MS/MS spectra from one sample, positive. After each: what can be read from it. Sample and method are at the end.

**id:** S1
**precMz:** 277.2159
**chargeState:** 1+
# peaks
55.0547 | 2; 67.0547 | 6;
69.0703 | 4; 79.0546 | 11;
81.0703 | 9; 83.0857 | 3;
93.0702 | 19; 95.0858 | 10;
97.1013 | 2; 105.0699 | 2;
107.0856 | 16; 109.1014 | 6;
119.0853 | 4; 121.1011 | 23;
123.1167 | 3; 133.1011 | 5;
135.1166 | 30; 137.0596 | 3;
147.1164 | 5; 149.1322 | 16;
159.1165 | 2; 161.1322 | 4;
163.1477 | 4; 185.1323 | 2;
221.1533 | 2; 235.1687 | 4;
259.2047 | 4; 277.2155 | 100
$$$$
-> Ion formula C18H29O2+; adduct and structure open. Observed at 21.0 min.
Peak formulas, by exact mass: 277.2155 C18H29O2+ precursor; 259.2047 C18H27O+; 235.1687 C15H23O2+; 221.1533 C14H21O2+; 163.1477 C12H19+; 161.1322 C12H17+; 159.1165 C12H15+; 149.1322 C11H17+; 147.1164 C11H15+; 137.0596 C8H9O2+; 135.1166 C10H15+; 133.1011 C10H13+; 123.1167 C9H15+; 121.1011 C9H13+; 119.0853 C9H11+; 109.1014 C8H13+; 107.0856 C8H11+; 105.0699 C8H9+; 97.1013 C7H13+; 95.0858 C7H11+; 93.0702 C7H9+; 83.0857 C6H11+; 81.0703 C6H9+; 79.0546 C6H7+; 69.0703 C5H9+; 67.0547 C5H7+; 55.0547 C4H7+

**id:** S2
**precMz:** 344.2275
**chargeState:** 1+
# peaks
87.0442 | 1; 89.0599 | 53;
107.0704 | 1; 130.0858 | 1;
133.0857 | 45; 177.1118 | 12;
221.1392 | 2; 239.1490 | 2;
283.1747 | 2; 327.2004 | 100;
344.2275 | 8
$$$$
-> [M+NH4]+ of C14H30O8: heptaethylene glycol, OCCOCCOCCOCCOCCOCCOCCO. Observed at 21.0 min.
Peak formulas, by exact mass: 344.2275 C14H34NO8+ precursor; 327.2004 C14H31O8+; 177.1118 C8H17O4+; 133.0857 C6H13O3+; 89.0599 C4H9O2+
Possible structures for C14H30O8 [M+NH4]+ (probability): heptaethylene glycol, OCCOCCOCCOCCOCCOCCOCCO 0.95; none of these 0.05

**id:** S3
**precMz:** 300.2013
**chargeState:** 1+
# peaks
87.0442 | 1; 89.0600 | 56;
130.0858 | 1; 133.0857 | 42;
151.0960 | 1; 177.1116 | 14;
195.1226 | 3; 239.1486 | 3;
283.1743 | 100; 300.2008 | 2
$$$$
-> [M+NH4]+ of C12H26O7: Hexaethylene glycol, OCCOCCOCCOCCOCCOCCO. Class: Organooxygen compounds. Observed at 21.0 min.
Peak formulas, by exact mass: 300.2008 C12H30NO7+ precursor; 283.1743 C12H27O7+; 133.0857 C6H13O3+; 89.0600 C4H9O2+
Possible structures for C12H26O7 [M+NH4]+ (probability): Hexaethylene glycol, OCCOCCOCCOCCOCCOCCO 0.94; none of these 0.06

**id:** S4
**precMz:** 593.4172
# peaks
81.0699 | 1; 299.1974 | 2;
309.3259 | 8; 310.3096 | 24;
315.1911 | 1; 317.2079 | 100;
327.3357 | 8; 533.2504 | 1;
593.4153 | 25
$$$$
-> No confident match or formula. Observed at 21.1 min.

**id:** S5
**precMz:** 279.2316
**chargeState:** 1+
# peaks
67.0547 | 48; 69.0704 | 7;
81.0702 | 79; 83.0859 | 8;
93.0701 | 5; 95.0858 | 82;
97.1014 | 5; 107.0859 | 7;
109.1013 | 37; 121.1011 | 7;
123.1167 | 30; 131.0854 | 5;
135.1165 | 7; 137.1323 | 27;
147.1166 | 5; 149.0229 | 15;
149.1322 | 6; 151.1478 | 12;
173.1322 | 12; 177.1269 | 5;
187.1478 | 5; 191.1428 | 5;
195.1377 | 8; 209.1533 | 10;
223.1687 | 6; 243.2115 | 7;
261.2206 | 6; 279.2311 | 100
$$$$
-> Ion formula C18H31O2+; adduct and structure open. Class: Fatty Acyls. Observed at 21.1 min.
Peak formulas, by exact mass: 279.2311 C18H31O2+ precursor; 261.2206 C18H29O+; 223.1687 C14H23O2+; 209.1533 C13H21O2+; 195.1377 C12H19O2+; 191.1428 C13H19O+; 177.1269 C12H17O+; 151.1478 C11H19+; 149.1322 C11H17+; 147.1166 C11H15+; 137.1323 C10H17+; 135.1165 C10H15+; 131.0854 C10H11+; 123.1167 C9H15+; 121.1011 C9H13+; 109.1013 C8H13+; 107.0859 C8H11+; 97.1014 C7H13+; 95.0858 C7H11+; 93.0701 C7H9+; 83.0859 C6H11+; 81.0702 C6H9+; 69.0704 C5H9+; 67.0547 C5H7+

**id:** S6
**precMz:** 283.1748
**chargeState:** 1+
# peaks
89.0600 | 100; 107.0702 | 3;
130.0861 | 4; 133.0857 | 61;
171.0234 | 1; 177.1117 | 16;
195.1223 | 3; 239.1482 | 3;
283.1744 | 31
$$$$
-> Putatively Hexaethylene glycol (C12H26O7, [M+H]+): OCCOCCOCCOCCOCCOCCO. Belongs to Organic oxygen compounds > Organooxygen compounds. Observed at 21.1 min.
Peak formulas, by exact mass: 283.1744 C12H27O7+ precursor; 239.1482 C10H23O6+; 195.1223 C8H19O5+; 177.1117 C8H17O4+; 133.0857 C6H13O3+; 89.0600 C4H9O2+

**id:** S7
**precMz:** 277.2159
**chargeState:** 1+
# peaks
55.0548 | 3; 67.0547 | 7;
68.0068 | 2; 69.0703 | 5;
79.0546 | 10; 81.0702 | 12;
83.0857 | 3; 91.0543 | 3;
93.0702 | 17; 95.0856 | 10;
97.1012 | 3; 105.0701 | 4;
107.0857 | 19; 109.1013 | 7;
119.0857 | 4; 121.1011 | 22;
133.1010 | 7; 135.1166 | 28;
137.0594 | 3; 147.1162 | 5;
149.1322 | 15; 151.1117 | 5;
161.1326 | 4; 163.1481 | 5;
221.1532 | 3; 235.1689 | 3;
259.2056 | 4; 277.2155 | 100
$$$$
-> Ion formula C18H29O2+; adduct and structure open. Observed at 21.1 min.
Peak formulas, by exact mass: 277.2155 C18H29O2+ precursor; 259.2056 C18H27O+; 235.1689 C15H23O2+; 221.1532 C14H21O2+; 163.1481 C12H19+; 161.1326 C12H17+; 151.1117 C10H15O+; 149.1322 C11H17+; 147.1162 C11H15+; 137.0594 C8H9O2+; 135.1166 C10H15+; 133.1010 C10H13+; 121.1011 C9H13+; 119.0857 C9H11+; 109.1013 C8H13+; 107.0857 C8H11+; 105.0701 C8H9+; 97.1012 C7H13+; 95.0856 C7H11+; 93.0702 C7H9+; 91.0543 C7H7+; 83.0857 C6H11+; 81.0702 C6H9+; 79.0546 C6H7+; 69.0703 C5H9+; 67.0547 C5H7+; 55.0548 C4H7+

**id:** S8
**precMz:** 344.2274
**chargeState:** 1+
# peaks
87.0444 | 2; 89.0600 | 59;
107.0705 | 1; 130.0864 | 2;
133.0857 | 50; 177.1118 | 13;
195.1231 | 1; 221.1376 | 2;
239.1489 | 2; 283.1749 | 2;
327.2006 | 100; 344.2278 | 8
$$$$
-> [M+NH4]+ of C14H30O8: heptaethylene glycol, OCCOCCOCCOCCOCCOCCOCCO. Class: Organooxygen compounds. Observed at 21.2 min.
Peak formulas, by exact mass: 344.2278 C14H34NO8+ precursor; 327.2006 C14H31O8+; 177.1118 C8H17O4+; 133.0857 C6H13O3+; 89.0600 C4H9O2+
Possible structures for C14H30O8 [M+NH4]+ (probability): heptaethylene glycol, OCCOCCOCCOCCOCCOCCOCCO 0.95; none of these 0.05

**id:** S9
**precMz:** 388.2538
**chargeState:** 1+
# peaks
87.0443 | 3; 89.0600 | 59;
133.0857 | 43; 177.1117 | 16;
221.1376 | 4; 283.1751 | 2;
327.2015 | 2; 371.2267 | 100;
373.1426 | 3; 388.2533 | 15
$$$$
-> [M+NH4]+ of C16H34O9: Octaethylene glycol, OCCOCCOCCOCCOCCOCCOCCOCCO. Observed at 21.2 min.
Peak formulas, by exact mass: 388.2533 C16H38NO9+ precursor; 371.2267 C16H35O9+; 177.1117 C8H17O4+; 133.0857 C6H13O3+; 89.0600 C4H9O2+
Possible structures for C16H34O9 [M+NH4]+ (probability): Octaethylene glycol, OCCOCCOCCOCCOCCOCCOCCOCCO 0.92; none of these 0.08

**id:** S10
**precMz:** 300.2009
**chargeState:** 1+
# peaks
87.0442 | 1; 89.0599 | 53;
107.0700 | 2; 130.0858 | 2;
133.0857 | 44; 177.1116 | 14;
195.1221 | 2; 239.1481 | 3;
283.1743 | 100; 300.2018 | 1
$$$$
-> [M+NH4]+ of C12H26O7: Hexaethylene glycol, OCCOCCOCCOCCOCCOCCO. Class: Organooxygen compounds. Observed at 21.2 min.
Peak formulas, by exact mass: 300.2018 C12H30NO7+ precursor; 283.1743 C12H27O7+; 133.0857 C6H13O3+; 89.0599 C4H9O2+
Possible structures for C12H26O7 [M+NH4]+ (probability): Hexaethylene glycol, OCCOCCOCCOCCOCCOCCO 0.94; none of these 0.06

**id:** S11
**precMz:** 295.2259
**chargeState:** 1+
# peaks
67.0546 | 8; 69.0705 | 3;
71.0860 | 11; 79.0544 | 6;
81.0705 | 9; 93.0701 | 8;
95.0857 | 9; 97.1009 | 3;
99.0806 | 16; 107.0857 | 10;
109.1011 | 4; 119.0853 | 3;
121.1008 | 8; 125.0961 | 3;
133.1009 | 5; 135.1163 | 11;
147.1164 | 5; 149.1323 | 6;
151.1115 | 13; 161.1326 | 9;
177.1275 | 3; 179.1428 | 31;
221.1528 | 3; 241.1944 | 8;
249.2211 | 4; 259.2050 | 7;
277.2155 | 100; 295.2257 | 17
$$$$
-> C18H31O3+; most likely C18H30O3 as [M+H]+. No structure assigned. Observed at 21.2 min.
Peak formulas, by exact mass: 295.2257 C18H31O3+ precursor; 277.2155 C18H29O2+; 259.2050 C18H27O+; 241.1944 C18H25+; 179.1428 C12H19O+; 161.1326 C12H17+; 151.1115 C10H15O+; 149.1323 C11H17+; 147.1164 C11H15+; 135.1163 C10H15+; 133.1009 C10H13+; 121.1008 C9H13+; 109.1011 C8H13+; 107.0857 C8H11+; 99.0806 C6H11O+; 95.0857 C7H11+; 93.0701 C7H9+; 81.0705 C6H9+; 79.0544 C6H7+; 71.0860 C5H11+; 67.0546 C5H7+

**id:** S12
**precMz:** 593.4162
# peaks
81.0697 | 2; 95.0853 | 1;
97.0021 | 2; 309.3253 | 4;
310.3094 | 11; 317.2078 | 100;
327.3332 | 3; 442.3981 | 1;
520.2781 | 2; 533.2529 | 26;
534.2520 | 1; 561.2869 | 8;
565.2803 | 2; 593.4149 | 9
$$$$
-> Unassigned. Observed at 21.3 min.

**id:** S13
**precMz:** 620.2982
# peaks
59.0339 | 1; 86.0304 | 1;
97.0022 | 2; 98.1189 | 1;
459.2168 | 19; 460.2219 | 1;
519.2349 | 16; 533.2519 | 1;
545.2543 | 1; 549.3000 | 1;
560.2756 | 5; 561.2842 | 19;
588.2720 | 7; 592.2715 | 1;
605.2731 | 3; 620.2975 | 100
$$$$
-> Unknown. Observed at 21.3 min.

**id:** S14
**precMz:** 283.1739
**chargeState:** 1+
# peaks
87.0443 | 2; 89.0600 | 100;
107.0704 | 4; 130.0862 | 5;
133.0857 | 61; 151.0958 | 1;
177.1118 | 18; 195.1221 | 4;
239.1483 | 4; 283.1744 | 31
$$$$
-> [M+H]+ of Hexaethylene glycol (C12H26O7); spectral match. OCCOCCOCCOCCOCCOCCO. Observed at 21.3 min.
Peak formulas, by exact mass: 283.1744 C12H27O7+ precursor; 239.1483 C10H23O6+; 195.1221 C8H19O5+; 177.1118 C8H17O4+; 151.0958 C6H15O4+; 133.0857 C6H13O3+; 89.0600 C4H9O2+; 87.0443 C4H7O2+

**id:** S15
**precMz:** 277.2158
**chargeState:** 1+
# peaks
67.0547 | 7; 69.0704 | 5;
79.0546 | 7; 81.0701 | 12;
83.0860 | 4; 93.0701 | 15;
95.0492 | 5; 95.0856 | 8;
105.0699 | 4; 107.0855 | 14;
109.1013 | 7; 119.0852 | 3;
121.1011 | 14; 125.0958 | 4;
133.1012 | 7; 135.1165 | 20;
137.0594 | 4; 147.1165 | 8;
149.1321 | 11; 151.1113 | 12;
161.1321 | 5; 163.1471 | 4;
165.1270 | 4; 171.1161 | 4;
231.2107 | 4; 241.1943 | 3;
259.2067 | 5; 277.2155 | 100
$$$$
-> Ion formula C18H29O2+; adduct and structure open. Observed at 21.3 min.
Peak formulas, by exact mass: 277.2155 C18H29O2+ precursor; 241.1943 C18H25+; 231.2107 C17H27+; 165.1270 C11H17O+; 163.1471 C12H19+; 161.1321 C12H17+; 151.1113 C10H15O+; 149.1321 C11H17+; 147.1165 C11H15+; 137.0594 C8H9O2+; 135.1165 C10H15+; 133.1012 C10H13+; 125.0958 C8H13O+; 121.1011 C9H13+; 119.0852 C9H11+; 109.1013 C8H13+; 107.0855 C8H11+; 105.0699 C8H9+; 95.0856 C7H11+; 95.0492 C6H7O+; 93.0701 C7H9+; 83.0860 C6H11+; 81.0701 C6H9+; 79.0546 C6H7+; 69.0704 C5H9+; 67.0547 C5H7+

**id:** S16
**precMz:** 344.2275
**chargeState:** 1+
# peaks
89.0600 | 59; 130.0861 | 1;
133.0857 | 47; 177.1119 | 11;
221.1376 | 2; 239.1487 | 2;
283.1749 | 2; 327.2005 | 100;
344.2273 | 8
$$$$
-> [M+NH4]+ of C14H30O8: heptaethylene glycol, OCCOCCOCCOCCOCCOCCOCCO. Class: Organooxygen compounds. Observed at 21.4 min.
Peak formulas, by exact mass: 344.2273 C14H34NO8+ precursor; 327.2005 C14H31O8+; 177.1119 C8H17O4+; 133.0857 C6H13O3+; 89.0600 C4H9O2+
Possible structures for C14H30O8 [M+NH4]+ (probability): heptaethylene glycol, OCCOCCOCCOCCOCCOCCOCCO 0.94; none of these 0.06

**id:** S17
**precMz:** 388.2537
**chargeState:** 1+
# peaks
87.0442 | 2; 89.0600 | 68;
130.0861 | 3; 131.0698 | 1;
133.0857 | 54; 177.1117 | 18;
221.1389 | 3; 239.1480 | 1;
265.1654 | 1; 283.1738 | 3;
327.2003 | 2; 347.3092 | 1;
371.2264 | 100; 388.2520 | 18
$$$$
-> [M+NH4]+ of C16H34O9: Octaethylene glycol, OCCOCCOCCOCCOCCOCCOCCOCCO. Class: Organooxygen compounds. Observed at 21.4 min.
Peak formulas, by exact mass: 388.2520 C16H38NO9+ precursor; 371.2264 C16H35O9+; 177.1117 C8H17O4+; 133.0857 C6H13O3+; 89.0600 C4H9O2+
Possible structures for C16H34O9 [M+NH4]+ (probability): Octaethylene glycol, OCCOCCOCCOCCOCCOCCOCCOCCO 0.92; none of these 0.08

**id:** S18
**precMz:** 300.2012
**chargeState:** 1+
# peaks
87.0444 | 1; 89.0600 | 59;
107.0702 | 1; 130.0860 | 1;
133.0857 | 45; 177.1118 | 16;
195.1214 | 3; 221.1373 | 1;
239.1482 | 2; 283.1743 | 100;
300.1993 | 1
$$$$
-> [M+NH4]+ of C12H26O7: Hexaethylene glycol, OCCOCCOCCOCCOCCOCCO. Class: Organooxygen compounds. Observed at 21.4 min.
Peak formulas, by exact mass: 300.1993 C12H30NO7+ precursor; 283.1743 C12H27O7+; 133.0857 C6H13O3+; 89.0600 C4H9O2+
Possible structures for C12H26O7 [M+NH4]+ (probability): Hexaethylene glycol, OCCOCCOCCOCCOCCOCCO 0.94; none of these 0.06

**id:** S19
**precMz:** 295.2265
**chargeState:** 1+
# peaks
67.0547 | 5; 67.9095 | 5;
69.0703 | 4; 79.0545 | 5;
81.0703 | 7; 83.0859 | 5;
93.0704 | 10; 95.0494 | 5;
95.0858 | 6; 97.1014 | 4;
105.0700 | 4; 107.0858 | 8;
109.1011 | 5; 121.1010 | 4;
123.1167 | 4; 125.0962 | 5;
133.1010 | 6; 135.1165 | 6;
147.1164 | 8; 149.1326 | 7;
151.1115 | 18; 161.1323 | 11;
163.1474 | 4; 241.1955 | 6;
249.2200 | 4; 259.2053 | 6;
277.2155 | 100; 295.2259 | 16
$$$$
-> C18H31O3+; most likely C18H30O3 as [M+H]+. No structure assigned. Class: Fatty Acyls. Observed at 21.5 min.
Peak formulas, by exact mass: 295.2259 C18H31O3+ precursor; 277.2155 C18H29O2+; 259.2053 C18H27O+; 241.1955 C18H25+; 161.1323 C12H17+; 151.1115 C10H15O+; 149.1326 C11H17+; 147.1164 C11H15+; 135.1165 C10H15+; 133.1010 C10H13+; 125.0962 C8H13O+; 121.1010 C9H13+; 109.1011 C8H13+; 107.0858 C8H11+; 95.0858 C7H11+; 95.0494 C6H7O+; 93.0704 C7H9+; 83.0859 C6H11+; 81.0703 C6H9+; 79.0545 C6H7+; 69.0703 C5H9+; 67.0547 C5H7+

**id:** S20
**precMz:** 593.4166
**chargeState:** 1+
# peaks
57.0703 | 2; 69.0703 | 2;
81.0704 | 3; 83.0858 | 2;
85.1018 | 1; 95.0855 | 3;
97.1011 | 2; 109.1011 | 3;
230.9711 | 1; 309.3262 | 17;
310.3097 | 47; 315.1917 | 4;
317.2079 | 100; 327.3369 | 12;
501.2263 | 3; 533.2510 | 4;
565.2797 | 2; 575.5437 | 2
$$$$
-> Unassigned. Observed at 21.5 min.

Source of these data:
Source: Solanum asperum
Acquired on: Q Exactive Plus
Preparation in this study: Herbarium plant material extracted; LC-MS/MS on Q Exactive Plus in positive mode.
Study design: Herbarium leaf specimens from 15 Solanum species were profiled by untargeted LC-MS/MS. The design is a survey of species chemistry, with no treatment groups.
Material: herbarium plant specimen
Method: positive mode, Q Exactive Plus
Study: RFA Herbarium Solanum samples 2018
Repository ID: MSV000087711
